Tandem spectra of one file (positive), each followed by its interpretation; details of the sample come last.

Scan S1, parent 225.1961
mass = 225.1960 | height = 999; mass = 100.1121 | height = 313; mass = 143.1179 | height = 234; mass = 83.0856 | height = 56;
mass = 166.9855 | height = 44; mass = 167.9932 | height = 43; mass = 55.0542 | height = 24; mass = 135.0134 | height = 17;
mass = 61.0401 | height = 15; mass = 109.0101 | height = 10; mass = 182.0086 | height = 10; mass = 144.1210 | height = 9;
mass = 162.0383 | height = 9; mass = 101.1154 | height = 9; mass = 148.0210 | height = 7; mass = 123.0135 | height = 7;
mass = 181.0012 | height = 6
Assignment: [M+H]+ of C13H24N2O: Dicyclohexylurea, O=C(NC1CCCCC1)NC1CCCCC1. Confidence 0.95. Retention 482 s.
Peak formulas, by exact mass: 55.0542 C4H7+ | 83.0856 C6H11+ from *C1CCCCC1 | 100.1121 C6H14N+ from *NC1CCCCC1 | 143.1179 C7H15N2O+ from *NC(=O)NC1CCCCC1 | 225.1960 precursor
Ranked candidates for C13H24N2O [M+H]+: Dicyclohexylurea, O=C(NC1CCCCC1)NC1CCCCC1 0.95 | not listed 0.05

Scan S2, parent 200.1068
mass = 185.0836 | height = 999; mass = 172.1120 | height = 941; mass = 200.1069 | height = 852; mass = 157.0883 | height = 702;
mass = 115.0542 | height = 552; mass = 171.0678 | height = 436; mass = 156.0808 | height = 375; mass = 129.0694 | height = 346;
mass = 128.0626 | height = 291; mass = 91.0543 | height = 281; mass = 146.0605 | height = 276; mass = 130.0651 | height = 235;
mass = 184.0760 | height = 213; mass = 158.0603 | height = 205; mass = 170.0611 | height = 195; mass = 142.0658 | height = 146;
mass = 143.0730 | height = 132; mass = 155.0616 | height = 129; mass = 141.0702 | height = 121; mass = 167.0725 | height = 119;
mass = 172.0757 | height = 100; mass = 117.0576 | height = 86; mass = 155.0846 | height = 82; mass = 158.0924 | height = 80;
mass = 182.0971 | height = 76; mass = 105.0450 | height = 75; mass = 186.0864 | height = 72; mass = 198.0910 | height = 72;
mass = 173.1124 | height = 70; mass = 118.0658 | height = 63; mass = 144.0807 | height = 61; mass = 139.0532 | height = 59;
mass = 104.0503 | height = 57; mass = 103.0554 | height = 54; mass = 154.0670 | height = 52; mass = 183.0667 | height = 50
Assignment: Likely formula C13H13NO ([M+H]+, ion C13H14NO+). Confidence 0.82. Retention 487 s.
Peak formulas, by exact mass: 91.0543 C7H7+ | 104.0503 C7H6N+ (C6H8O lost) | 115.0542 C9H7+ (C4H7NO lost) | 118.0658 C8H8N+ (C5H6O lost) | 128.0626 C10H8+• | 129.0694 C10H9+ (C3H5NO lost) | 130.0651 C9H8N+ (C4H6O lost) | 139.0532 C11H7+ (C2H7NO lost) | 141.0702 C11H9+ (C2H5NO lost) | 142.0658 C10H8N+ (C3H6O lost) | 143.0730 C10H9N+• | 144.0807 C10H10N+ (C3H4O lost) | 146.0605 C9H8NO+ (C4H6 lost) | 155.0846 C12H11+ (CH3NO lost) | 156.0808 C11H10N+ (C2H4O lost) | 157.0883 C11H11N+• | 158.0603 C10H8NO+ (C3H6 lost) | 167.0725 C12H9N+• | 171.0678 C11H9NO+• | 172.0757 C11H10NO+ (C2H4 lost) | 172.1120 C12H14N+ (CO lost) | 182.0971 C13H12N+ (H2O lost) | 184.0760 C12H10NO+ (CH4 lost) | 185.0836 C12H11NO+• | 200.1069 precursor

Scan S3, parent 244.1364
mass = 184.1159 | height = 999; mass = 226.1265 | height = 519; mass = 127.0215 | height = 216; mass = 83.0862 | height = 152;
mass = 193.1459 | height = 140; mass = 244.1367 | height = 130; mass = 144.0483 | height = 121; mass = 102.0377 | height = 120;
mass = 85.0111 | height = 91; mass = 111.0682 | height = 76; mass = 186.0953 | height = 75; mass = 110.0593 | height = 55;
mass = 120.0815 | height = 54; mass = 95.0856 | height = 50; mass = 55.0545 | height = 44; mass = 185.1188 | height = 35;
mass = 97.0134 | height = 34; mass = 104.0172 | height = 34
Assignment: Best ion formula, uncertain: C12H22NO2S+. Confidence 0.76. Retention 482 s.
Peak formulas, by exact mass: 55.0545 C4H7+ | 83.0862 C6H11+ | 85.0111 C4H5S+ | 95.0856 C7H11+ | 102.0377 C4H8NS+ | 110.0593 C6H8NO+ | 120.0815 C8H10N+ | 127.0215 C6H7OS+ | 144.0483 C6H10NOS+ | 184.1159 C10H18NS+ (C2H4O2 lost) | 186.0953 C9H16NOS+ (C3H6O lost) | 193.1459 C12H19NO+• | 226.1265 C12H20NOS+ (H2O lost) | 244.1367 precursor

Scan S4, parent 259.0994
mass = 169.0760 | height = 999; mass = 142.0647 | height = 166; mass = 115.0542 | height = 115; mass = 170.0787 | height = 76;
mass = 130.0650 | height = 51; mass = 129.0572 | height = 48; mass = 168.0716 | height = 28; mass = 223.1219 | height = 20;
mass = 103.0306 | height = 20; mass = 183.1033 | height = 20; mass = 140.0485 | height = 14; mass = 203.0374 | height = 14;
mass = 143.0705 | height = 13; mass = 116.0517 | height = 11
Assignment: Ion C15H16ClN2+; neutral C15H15ClN2, RDBE 9; structure open. Retention 484 s.
Peak formulas, by exact mass: 115.0542 C9H7+ | 130.0650 C9H8N+ | 142.0647 C10H8N+ | 169.0760 C11H9N2+ (C4H7Cl lost)

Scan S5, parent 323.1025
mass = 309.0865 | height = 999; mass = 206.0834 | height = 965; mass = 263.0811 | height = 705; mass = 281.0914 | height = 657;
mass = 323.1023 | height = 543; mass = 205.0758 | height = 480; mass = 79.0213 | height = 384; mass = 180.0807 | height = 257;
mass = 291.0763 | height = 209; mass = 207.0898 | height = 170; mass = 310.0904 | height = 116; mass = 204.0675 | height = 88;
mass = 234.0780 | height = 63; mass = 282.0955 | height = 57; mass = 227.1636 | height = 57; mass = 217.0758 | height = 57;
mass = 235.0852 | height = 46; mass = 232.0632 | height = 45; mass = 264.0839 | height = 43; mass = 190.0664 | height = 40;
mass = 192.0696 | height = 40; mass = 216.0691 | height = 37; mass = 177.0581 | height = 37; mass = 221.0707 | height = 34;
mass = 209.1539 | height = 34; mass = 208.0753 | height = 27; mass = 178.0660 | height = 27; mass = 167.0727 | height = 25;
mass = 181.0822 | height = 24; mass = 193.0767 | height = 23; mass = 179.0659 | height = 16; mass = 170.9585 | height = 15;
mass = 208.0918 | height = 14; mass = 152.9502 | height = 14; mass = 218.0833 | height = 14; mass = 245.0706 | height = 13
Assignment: Likely formula C18H14N2O4 ([M+H]+, ion C18H15N2O4+). Confidence 0.97. Retention 471 s.
Peak formulas, by exact mass: 180.0807 C13H10N+ | 205.0758 C14H9N2+ | 206.0834 C14H10N2+• | 217.0758 C15H9N2+ | 263.0811 C16H11N2O2+ (C2H4O2 lost) | 281.0914 C16H13N2O3+ (C2H2O lost) | 291.0763 C17H11N2O3+ (CH4O lost) | 309.0865 C17H13N2O4+ (CH2 lost) | 323.1023 precursor
Ranked candidates for C18H14N2O4 [M+H]+: COC(=O)c1cc2c([nH]c3ccccc32)c(-c2ccc(CO)o2)n1 0.48 | not listed 0.52

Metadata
Source: Streptomyces coelicolor
Acquired on: ESI-qQTOF Impact II
Study design: Streptomyces sp. BRA-346 produces epoxyketone peptide proteasome inhibitors at low yield. The epn/tmc gene cluster was cloned into the host Streptomyces coelicolor M1146, and extracts of the wild type, the recombinant and the host were compared by LC-MS/MS molecular networking.
Genotype: host without cluster
Extract: ethyl acetate crude extract
Medium: A1 medium
Method: positive mode LC-MS/MS
Strain: M1146
Title: Streptomyces sp. BRA-346 HeterologousExpression
Accession: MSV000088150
